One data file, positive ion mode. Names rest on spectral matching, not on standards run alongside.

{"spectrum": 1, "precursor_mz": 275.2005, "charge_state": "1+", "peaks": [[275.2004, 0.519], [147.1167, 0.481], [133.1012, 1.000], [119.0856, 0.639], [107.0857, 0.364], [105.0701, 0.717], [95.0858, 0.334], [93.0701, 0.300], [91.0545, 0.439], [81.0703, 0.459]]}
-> Lipid FA 18:4;O (C18H28O3, [M+H-H2O]+), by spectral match. Only the carbons, unsaturation and extra oxygens of the chain are known. (fatty acid). Eluted at 200 s.
Assigned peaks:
- 81.0703 C6H9+ (C12H18O2 lost)
- 91.0545 C7H7+ (C11H20O2 lost)
- 93.0701 C7H9+ (C11H18O2 lost)
- 95.0858 C7H11+ (C11H16O2 lost)
- 105.0701 C8H9+ (C10H18O2 lost)
- 107.0857 C8H11+ (C10H16O2 lost)
- 119.0856 C9H11+ (C9H16O2 lost)
- 133.1012 C10H13+ (C8H14O2 lost)
- 147.1167 C11H15+ (C7H12O2 lost)
- 275.2004 C18H27O2+ precursor

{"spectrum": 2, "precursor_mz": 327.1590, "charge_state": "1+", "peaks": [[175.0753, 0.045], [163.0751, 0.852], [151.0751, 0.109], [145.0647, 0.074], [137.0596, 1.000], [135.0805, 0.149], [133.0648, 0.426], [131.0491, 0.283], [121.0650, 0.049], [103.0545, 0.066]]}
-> Level 2: Secoisolariciresinol | C20H26O6 | [M+H-2H2O]+ | COc1cc(CC(CO)C(CO)Cc2ccc(O)c(OC)c2)ccc1O. Compound class: Lignans, neolignans and related compounds > Dibenzylbutane lignans. Eluted at 214 s.
Assigned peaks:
- 103.0545 C8H7+
- 121.0650 C8H9O+
- 131.0491 C9H7O+ (C11H16O3 lost)
- 133.0648 C9H9O+ (C11H14O3 lost)
- 135.0805 C9H11O+ (C11H12O3 lost)
- 137.0596 C8H9O2+ (*Cc1ccc(O)c(OC)c1)
- 145.0647 C10H9O+ (C10H14O3 lost)
- 151.0751 C9H11O2+ (C11H12O2 lost)
- 163.0751 C10H11O2+ (C10H12O2 lost)
- 175.0753 C11H11O2+ (C9H12O2 lost)

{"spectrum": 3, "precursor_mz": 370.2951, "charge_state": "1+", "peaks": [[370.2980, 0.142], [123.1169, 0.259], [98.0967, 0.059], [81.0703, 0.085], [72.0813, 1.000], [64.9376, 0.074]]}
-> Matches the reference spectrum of Methyl 1,2,2,6,6-pentamethyl-4-piperidinyl sebacate. Formula C21H39NO4, ion [M+H]+, structure COC(=O)CCCCCCCCC(=O)OC1CC(C)(C)N(C)C(C)(C)C1. Eluted at 217 s.
Assigned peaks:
- 72.0813 C4H10N+
- 81.0703 C6H9+
- 98.0967 C6H12N+
- 123.1169 C9H15+
- 370.2980 C21H40NO4+ precursor

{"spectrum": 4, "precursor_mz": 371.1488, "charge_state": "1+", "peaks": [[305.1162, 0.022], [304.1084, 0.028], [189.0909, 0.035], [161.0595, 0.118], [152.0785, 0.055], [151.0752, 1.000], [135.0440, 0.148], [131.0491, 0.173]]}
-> C21H22O6, seen as [M+H]+. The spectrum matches 4-(1,3-benzodioxol-5-ylmethyl)-3-[(3,4-dimethoxyphenyl)methyl]oxolan-2-one, c1cc(OC)c(OC)cc1CC1C(=O)OCC1Cc1ccc2c(c1)OCO2 (MSI level 2). Regioisomers cannot be ruled out by MS2. Belongs to Lignans, neolignans and related compounds > Furanoid lignans. Eluted at 265 s.
Assigned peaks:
- 131.0491 C9H7O+
- 135.0440 C8H7O2+ methylenedioxybenzyl or methoxybenzoyl
- 151.0752 C9H11O2+ (*Cc1ccc(OC)c(OC)c1)
- 161.0595 C10H9O2+
- 189.0909 C12H13O2+ (C9H10O4 lost)

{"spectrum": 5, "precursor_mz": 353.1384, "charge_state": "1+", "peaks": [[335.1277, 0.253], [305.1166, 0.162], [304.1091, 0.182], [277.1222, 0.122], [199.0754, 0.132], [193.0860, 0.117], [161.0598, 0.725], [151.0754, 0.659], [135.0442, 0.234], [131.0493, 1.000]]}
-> Level 2: 4-(1,3-benzodioxol-5-ylmethyl)-3-[(3,4-dimethoxyphenyl)methyl]oxolan-2-one | C21H22O6 | [M+H-H2O]+ | COc1ccc(CC2C(=O)OCC2Cc2ccc3c(c2)OCO3)cc1OC. Belongs to Furanoid lignans. Eluted at 266 s.
Assigned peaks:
- 131.0493 C9H7O+
- 135.0442 C8H7O2+ methylenedioxybenzyl or methoxybenzoyl
- 151.0754 C9H11O2+ (*Cc1ccc(OC)c(OC)c1)
- 161.0598 C10H9O2+ (C11H12O3 lost)
- 193.0860 C11H13O3+ (C10H8O2 lost)
- 199.0754 C13H11O2+ (C8H10O3 lost)
- 277.1222 C19H17O2+ (C2H4O3 lost)
- 304.1091 C20H16O3+•
- 335.1277 C21H19O4+ (H2O lost)

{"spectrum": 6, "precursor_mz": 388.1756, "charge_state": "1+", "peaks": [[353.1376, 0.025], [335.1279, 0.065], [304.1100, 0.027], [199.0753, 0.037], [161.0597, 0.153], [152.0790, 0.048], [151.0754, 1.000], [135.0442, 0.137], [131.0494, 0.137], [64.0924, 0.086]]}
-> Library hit: 4-(1,3-benzodioxol-5-ylmethyl)-3-[(3,4-dimethoxyphenyl)methyl]oxolan-2-one; C21H22O6; [M+NH4]+; c1cc(CC2C(=O)OCC2Cc2ccc3c(c2)OCO3)cc(OC)c1OC. Compound class: Lignans, neolignans and related compounds > Furanoid lignans. Eluted at 266 s.
Assigned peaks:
- 131.0494 C9H7O+
- 135.0442 C8H7O2+ methylenedioxybenzyl or methoxybenzoyl
- 151.0754 C9H11O2+ (*Cc1ccc(OC)c(OC)c1)
- 161.0597 C10H9O2+
- 199.0753 C13H11O2+ (C8H15NO4 lost)
- 335.1279 C21H19O4+ (2 H2O + NH3 lost)

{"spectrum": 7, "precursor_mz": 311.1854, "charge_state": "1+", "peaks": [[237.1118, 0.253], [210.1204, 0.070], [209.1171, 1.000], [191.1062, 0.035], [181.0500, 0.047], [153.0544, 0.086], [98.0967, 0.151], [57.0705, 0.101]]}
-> No annotation. Eluted at 270 s.

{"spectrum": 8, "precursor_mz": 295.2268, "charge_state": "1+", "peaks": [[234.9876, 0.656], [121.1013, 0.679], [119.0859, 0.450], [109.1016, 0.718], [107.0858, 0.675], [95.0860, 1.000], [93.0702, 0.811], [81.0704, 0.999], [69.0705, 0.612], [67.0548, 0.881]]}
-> [M+H]+ of C18H30O3. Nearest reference: FA 18:3;O; the fit is partial. Only the carbons, unsaturation and extra oxygens of the chain are known. Belongs to fatty acid. Eluted at 273 s.
Assigned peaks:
- 67.0548 C5H7+
- 69.0705 C5H9+
- 81.0704 C6H9+
- 93.0702 C7H9+
- 95.0860 C7H11+
- 107.0858 C8H11+ (C10H20O3 lost)
- 109.1016 C8H13+ (C10H18O3 lost)
- 119.0859 C9H11+ (C9H20O3 lost)

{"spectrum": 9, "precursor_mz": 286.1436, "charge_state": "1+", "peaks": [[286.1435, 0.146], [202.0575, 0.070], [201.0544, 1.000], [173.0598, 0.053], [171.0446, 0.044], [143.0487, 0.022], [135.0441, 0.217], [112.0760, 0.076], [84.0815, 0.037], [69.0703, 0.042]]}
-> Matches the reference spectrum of Piperine. Formula C17H19NO3, ion [M+H]+, structure O=C(C=CC=Cc1ccc2c(c1)OCO2)N1CCCCC1. A positional isomer or stereoisomer could give the same spectrum. Compound class: Alkaloids and derivatives. Eluted at 275 s.
Assigned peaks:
- 69.0703 C5H9+
- 84.0815 C5H10N+ tetrahydropyridinium (piperidine type)
- 112.0760 C6H10NO+ (*C(=O)N1CCCCC1)
- 135.0441 C8H7O2+ (C9H13NO lost)
- 143.0487 C10H7O+ (C7H13NO2 lost)
- 171.0446 C11H7O2+ (C6H13NO lost)
- 173.0598 C11H9O2+ (*C=CC=Cc1ccc2c(c1)OCO2)
- 201.0544 C12H9O3+ (*C(=O)C=CC=Cc1ccc2c(c1)OCO2)
- 286.1435 C17H20NO3+ precursor

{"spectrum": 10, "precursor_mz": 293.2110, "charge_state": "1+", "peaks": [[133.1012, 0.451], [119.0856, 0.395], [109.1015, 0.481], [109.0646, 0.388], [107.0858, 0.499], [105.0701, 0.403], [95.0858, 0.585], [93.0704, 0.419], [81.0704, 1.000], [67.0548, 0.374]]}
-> Lipid FA 18:2;O3 (C18H32O5, [M+H-2H2O]+), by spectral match. The places of the oxygens and of any double bond are not determined. (fatty acid). Eluted at 278 s.
Assigned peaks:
- 67.0548 C5H7+
- 81.0704 C6H9+
- 93.0704 C7H9+
- 95.0858 C7H11+ (C11H18O3 lost)
- 105.0701 C8H9+ (C10H20O3 lost)
- 107.0858 C8H11+ (C10H18O3 lost)
- 109.0646 C7H9O+ (C11H20O2 lost)
- 109.1015 C8H13+ (C10H16O3 lost)
- 119.0856 C9H11+ (C9H18O3 lost)
- 133.1012 C10H13+ (C8H16O3 lost)

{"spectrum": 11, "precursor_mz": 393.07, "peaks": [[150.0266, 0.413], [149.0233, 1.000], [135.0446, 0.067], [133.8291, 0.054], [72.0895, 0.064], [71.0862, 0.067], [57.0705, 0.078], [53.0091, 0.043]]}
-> Unassigned. Eluted at 285 s.

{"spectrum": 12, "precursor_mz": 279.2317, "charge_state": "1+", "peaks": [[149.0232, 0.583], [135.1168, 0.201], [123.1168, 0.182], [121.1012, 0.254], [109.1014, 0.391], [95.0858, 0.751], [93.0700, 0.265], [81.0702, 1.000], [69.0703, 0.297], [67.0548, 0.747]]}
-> [M+H-H2O]+ of FA 18:2;O, C18H32O3; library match, given at the level the spectrum supports. Class: fatty acid. Eluted at 298 s.
Assigned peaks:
- 67.0548 C5H7+
- 69.0703 C5H9+
- 81.0702 C6H9+ (C12H22O2 lost)
- 93.0700 C7H9+ (C11H22O2 lost)
- 95.0858 C7H11+ (C11H20O2 lost)
- 109.1014 C8H13+ (C10H18O2 lost)
- 123.1168 C9H15+ (C9H16O2 lost)
- 135.1168 C10H15+ (C8H16O2 lost)

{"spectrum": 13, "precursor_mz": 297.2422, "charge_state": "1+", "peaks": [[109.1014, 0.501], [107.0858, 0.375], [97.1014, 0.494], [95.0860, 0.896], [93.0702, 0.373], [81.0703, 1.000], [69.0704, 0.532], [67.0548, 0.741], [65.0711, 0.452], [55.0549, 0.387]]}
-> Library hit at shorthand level: FA 18:2;O | C18H32O3 | [M+H]+. The places of the oxygens and of any double bond are not determined. Class: fatty acid. Eluted at 298 s.
Assigned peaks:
- 55.0549 C4H7+
- 67.0548 C5H7+
- 69.0704 C5H9+
- 81.0703 C6H9+
- 93.0702 C7H9+
- 95.0860 C7H11+
- 97.1014 C7H13+
- 107.0858 C8H11+ (C10H22O3 lost)
- 109.1014 C8H13+ (C10H20O3 lost)

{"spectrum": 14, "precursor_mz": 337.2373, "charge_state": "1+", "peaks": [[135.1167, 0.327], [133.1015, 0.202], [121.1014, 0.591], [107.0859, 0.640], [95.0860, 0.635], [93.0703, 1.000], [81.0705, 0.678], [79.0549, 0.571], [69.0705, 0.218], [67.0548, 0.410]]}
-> Level 2: Prostaglandin H1 | C20H34O5 | [M+H-H2O]+ | CCCCCC(O)C=CC1C2CC(OO2)C1CCCCCCC(=O)O. (Lipids and lipid-like molecules / Fatty Acyls). Eluted at 304 s.
Assigned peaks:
- 67.0548 C5H7+
- 69.0705 C5H9+
- 79.0549 C6H7+
- 81.0705 C6H9+
- 93.0703 C7H9+
- 95.0860 C7H11+
- 107.0859 C8H11+
- 133.1015 C10H13+
- 135.1167 C10H15+

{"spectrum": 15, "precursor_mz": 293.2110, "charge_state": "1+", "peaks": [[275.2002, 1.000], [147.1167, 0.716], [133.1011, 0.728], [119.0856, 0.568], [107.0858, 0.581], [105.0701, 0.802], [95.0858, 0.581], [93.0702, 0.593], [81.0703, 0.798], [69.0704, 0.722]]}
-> [M+H-2H2O]+ of FA 18:2;O3, C18H32O5; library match, given at the level the spectrum supports. (fatty acid). Eluted at 307 s.
Assigned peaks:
- 69.0704 C5H9+
- 81.0703 C6H9+
- 93.0702 C7H9+
- 95.0858 C7H11+ (C11H18O3 lost)
- 105.0701 C8H9+ (C10H20O3 lost)
- 107.0858 C8H11+ (C10H18O3 lost)
- 119.0856 C9H11+ (C9H18O3 lost)
- 133.1011 C10H13+ (C8H16O3 lost)
- 147.1167 C11H15+ (C7H14O3 lost)
- 275.2002 C18H27O2+ (H2O lost)

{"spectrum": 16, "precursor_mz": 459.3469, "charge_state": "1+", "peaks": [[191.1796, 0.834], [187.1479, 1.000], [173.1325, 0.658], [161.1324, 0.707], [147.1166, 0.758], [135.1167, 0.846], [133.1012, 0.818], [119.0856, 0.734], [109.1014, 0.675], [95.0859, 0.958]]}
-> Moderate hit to Platanic acid, CC(=O)C1CCC2(C(=O)O)CCC3(C)C(CCC4C5(C)CCC(O)C(C)(C)C5CCC43C)C12; C29H46O4 as [M+H]+. The formula is firmer than the structure. Compound class: Steroids and steroid derivatives. Eluted at 310 s.
Assigned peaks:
- 95.0859 C7H11+
- 109.1014 C8H13+
- 119.0856 C9H11+
- 133.1012 C10H13+
- 135.1167 C10H15+
- 147.1166 C11H15+
- 161.1324 C12H17+
- 173.1325 C13H17+
- 187.1479 C14H19+
- 191.1796 C14H23+

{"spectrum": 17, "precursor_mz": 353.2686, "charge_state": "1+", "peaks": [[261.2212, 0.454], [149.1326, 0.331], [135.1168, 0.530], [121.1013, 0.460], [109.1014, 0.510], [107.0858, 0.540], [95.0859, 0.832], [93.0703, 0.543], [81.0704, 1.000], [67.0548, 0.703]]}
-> MG 18:3, C21H36O4, [M+H]+ (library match). The chain is known only by its carbons and double bonds. Belongs to monoacylglycerol. Eluted at 312 s.
Assigned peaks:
- 67.0548 C5H7+
- 81.0704 C6H9+
- 93.0703 C7H9+
- 95.0859 C7H11+
- 107.0858 C8H11+
- 109.1014 C8H13+
- 135.1168 C10H15+
- 149.1326 C11H17+
- 261.2212 C18H29O+ (C3H8O3 lost)

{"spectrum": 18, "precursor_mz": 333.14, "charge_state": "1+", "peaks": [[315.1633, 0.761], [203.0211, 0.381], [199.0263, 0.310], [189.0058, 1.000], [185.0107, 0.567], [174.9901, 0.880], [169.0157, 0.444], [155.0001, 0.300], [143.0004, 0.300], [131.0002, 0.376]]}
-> No annotation. Eluted at 321 s.

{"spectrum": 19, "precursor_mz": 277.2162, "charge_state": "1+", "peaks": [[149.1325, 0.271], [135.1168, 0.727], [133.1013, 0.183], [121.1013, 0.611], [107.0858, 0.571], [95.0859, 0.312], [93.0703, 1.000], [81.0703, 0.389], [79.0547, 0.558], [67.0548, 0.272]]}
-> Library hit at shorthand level: FA 18:3;O | C18H30O3 | [M+H-H2O]+. Only the carbons, unsaturation and extra oxygens of the chain are known. Compound class: fatty acid. Eluted at 325 s.
Assigned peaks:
- 67.0548 C5H7+
- 79.0547 C6H7+ (C12H22O2 lost)
- 81.0703 C6H9+ (C12H20O2 lost)
- 93.0703 C7H9+ (C11H20O2 lost)
- 95.0859 C7H11+ (C11H18O2 lost)
- 107.0858 C8H11+ (C10H18O2 lost)
- 133.1013 C10H13+ (C8H16O2 lost)
- 135.1168 C10H15+ (C8H14O2 lost)
- 149.1325 C11H17+ (C7H12O2 lost)

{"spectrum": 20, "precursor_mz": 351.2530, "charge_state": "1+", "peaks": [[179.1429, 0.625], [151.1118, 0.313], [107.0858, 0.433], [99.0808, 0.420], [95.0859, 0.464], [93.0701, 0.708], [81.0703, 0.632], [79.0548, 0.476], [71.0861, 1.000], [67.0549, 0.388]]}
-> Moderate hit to 10-Gingerol, CCCCCCCCCC(O)CC(=O)CCc1ccc(O)c(OC)c1; C21H34O4 as [M+H]+. The formula is firmer than the structure. The spectrum does not place double bonds or branches. Class: Benzenoids > Phenols. Eluted at 327 s.
Assigned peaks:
- 67.0549 C5H7+
- 71.0861 C5H11+
- 79.0548 C6H7+
- 81.0703 C6H9+
- 93.0701 C7H9+
- 95.0859 C7H11+
- 107.0858 C8H11+

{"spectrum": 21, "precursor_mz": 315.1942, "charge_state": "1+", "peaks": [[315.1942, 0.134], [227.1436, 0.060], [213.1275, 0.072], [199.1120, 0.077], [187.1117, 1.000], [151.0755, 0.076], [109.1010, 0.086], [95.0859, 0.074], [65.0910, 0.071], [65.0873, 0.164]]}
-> Tentative: 1,4a-dimethyl-9-oxo-7-propan-2-yl-3,4,10,10a-tetrahydro-2H-phenanthrene-1-carboxylic acid (C20H26O3, [M+H]+), CC(C)c1ccc2c(c1)C(=O)CC1C(C)(C(=O)O)CCCC21C, or a close isomer. Belongs to Prenol lipids. Eluted at 328 s.
Assigned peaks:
- 187.1117 C13H15O+ (C7H12O2 lost)
- 199.1120 C14H15O+ (C6H12O2 lost)
- 213.1275 C15H17O+ (C5H10O2 lost)
- 227.1436 C16H19O+ (C4H8O2 lost)
- 315.1942 C20H27O3+ precursor

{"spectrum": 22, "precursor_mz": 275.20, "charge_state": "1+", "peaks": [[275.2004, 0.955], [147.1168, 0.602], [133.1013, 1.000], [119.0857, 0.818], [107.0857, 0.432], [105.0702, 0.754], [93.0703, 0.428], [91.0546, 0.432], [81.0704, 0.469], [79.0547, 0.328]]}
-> C18H28O3, seen as [M+H-H2O]+: FA 18:4;O. Belongs to fatty acid. Eluted at 335 s.
Assigned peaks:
- 79.0547 C6H7+ (C12H20O2 lost)
- 81.0704 C6H9+ (C12H18O2 lost)
- 91.0546 C7H7+ (C11H20O2 lost)
- 93.0703 C7H9+ (C11H18O2 lost)
- 105.0702 C8H9+ (C10H18O2 lost)
- 107.0857 C8H11+ (C10H16O2 lost)
- 119.0857 C9H11+ (C9H16O2 lost)
- 133.1013 C10H13+ (C8H14O2 lost)
- 147.1168 C11H15+ (C7H12O2 lost)
- 275.2004 C18H27O2+ precursor

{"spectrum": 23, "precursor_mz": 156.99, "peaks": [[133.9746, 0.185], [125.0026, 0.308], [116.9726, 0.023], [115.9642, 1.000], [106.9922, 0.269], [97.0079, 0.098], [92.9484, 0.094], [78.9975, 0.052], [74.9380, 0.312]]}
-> Unknown. Eluted at 336 s.

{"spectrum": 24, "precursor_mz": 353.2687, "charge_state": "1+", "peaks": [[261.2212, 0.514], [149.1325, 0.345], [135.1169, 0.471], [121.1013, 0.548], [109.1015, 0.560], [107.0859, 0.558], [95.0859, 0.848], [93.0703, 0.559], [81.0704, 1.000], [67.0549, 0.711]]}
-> MG 18:3, C21H36O4, [M+H]+ (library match). Double-bond position and branching are not determined. Belongs to monoacylglycerol. Eluted at 342 s.
Assigned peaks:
- 67.0549 C5H7+
- 81.0704 C6H9+
- 93.0703 C7H9+
- 95.0859 C7H11+
- 107.0859 C8H11+
- 109.1015 C8H13+
- 135.1169 C10H15+
- 149.1325 C11H17+
- 261.2212 C18H29O+ (C3H8O3 lost)

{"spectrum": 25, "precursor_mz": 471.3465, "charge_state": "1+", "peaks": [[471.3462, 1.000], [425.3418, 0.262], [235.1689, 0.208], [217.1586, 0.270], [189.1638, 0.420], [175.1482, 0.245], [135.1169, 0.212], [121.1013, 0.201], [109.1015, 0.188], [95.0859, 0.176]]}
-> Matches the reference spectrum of enoxolone. Formula C30H46O4, ion [M+H]+, structure CC1(C(=O)O)CCC2(C)CCC3(C)C(=CC(=O)C4C5(C)CCC(O)C(C)(C)C5CCC43C)C2C1. The isomer CC1(C(=O)O)CCC2(C)CCC3(C)C(=C2C1)CC(=O)C1C2(C)CCC(O)C(C)(C)C2CCC13C fits about as well. Belongs to Prenol lipids. Eluted at 344 s.
Assigned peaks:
- 95.0859 C7H11+
- 109.1015 C8H13+
- 135.1169 C10H15+
- 175.1482 C13H19+
- 189.1638 C14H21+
- 217.1586 C15H21O+
- 235.1689 C15H23O2+
- 425.3418 C29H45O2+ (CH2O2 lost)
- 471.3462 C30H47O4+ precursor

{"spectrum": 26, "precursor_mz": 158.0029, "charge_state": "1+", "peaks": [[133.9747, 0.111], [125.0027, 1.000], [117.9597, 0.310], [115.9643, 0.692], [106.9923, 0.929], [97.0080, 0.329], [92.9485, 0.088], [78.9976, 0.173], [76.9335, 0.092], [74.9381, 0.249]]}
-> Not annotated. Eluted at 349 s.

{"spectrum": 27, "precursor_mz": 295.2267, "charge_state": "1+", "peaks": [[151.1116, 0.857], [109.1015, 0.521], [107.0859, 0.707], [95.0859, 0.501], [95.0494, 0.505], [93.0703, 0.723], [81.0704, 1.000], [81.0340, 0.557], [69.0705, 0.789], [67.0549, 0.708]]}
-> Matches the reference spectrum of FA 18:3;O: C18H30O3, ion [M+H]+. Belongs to fatty acid. Eluted at 358 s.
Assigned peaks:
- 67.0549 C5H7+
- 69.0705 C5H9+
- 81.0340 C5H5O+
- 81.0704 C6H9+
- 93.0703 C7H9+
- 95.0494 C6H7O+
- 95.0859 C7H11+
- 107.0859 C8H11+ (C10H20O3 lost)
- 109.1015 C8H13+ (C10H18O3 lost)
- 151.1116 C10H15O+ (C8H16O2 lost)

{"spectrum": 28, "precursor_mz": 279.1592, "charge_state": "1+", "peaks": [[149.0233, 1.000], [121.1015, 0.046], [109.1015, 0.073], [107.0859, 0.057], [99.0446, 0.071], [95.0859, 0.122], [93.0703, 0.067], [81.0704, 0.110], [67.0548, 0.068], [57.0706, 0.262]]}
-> Tentative: Dibutyl phthalate (C16H22O4, [M+H]+), CCCCOC(=O)c1ccccc1C(=O)OCCCC, or a close isomer. (Benzenoids / Benzene and substituted derivatives). Eluted at 362 s.
Assigned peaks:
- 57.0706 C4H9+
- 67.0548 C5H7+
- 81.0704 C6H9+ (C10H14O4 lost)
- 95.0859 C7H11+ (C9H12O4 lost)
- 109.1015 C8H13+ (C8H10O4 lost)
- 149.0233 C8H5O3+ (C8H18O lost)

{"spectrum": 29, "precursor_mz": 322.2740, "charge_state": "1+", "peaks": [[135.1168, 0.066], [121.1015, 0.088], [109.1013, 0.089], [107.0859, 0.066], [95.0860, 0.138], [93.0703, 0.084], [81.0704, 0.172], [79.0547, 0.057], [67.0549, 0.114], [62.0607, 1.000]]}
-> [M+H]+ of NAE 18:3, C20H35NO2; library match, given at the level the spectrum supports. The chain is known only by its carbons and double bonds. Belongs to N-acylethanolamine. Eluted at 363 s.
Assigned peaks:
- 62.0607 C2H8NO+
- 67.0549 C5H7+
- 79.0547 C6H7+
- 81.0704 C6H9+
- 93.0703 C7H9+
- 95.0860 C7H11+
- 107.0859 C8H11+
- 109.1013 C8H13+
- 135.1168 C10H15+ (C10H21NO2 lost)

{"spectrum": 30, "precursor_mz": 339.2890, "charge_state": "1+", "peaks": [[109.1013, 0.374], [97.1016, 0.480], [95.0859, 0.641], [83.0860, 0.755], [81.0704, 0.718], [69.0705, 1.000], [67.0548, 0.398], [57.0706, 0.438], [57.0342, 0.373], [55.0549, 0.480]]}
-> MG 18:1, C21H40O4, [M+H-H2O]+ (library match). Double-bond position and branching are not determined. Belongs to monoacylglycerol. Eluted at 367 s.
Assigned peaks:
- 55.0549 C4H7+
- 57.0342 C3H5O+
- 57.0706 C4H9+
- 67.0548 C5H7+
- 69.0705 C5H9+
- 81.0704 C6H9+
- 83.0860 C6H11+
- 95.0859 C7H11+
- 97.1016 C7H13+
- 109.1013 C8H13+

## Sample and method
Organism: Euphorbiaceae
Instrument: Q-Exactive Plus
Preparation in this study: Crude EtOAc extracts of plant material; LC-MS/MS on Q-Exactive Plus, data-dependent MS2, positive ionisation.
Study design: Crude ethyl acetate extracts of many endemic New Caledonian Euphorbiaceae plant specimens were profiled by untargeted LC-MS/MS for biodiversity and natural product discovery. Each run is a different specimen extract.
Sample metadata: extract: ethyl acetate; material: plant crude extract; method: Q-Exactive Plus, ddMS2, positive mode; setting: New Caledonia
Project: New Caledonian Euphorbiaceae part2
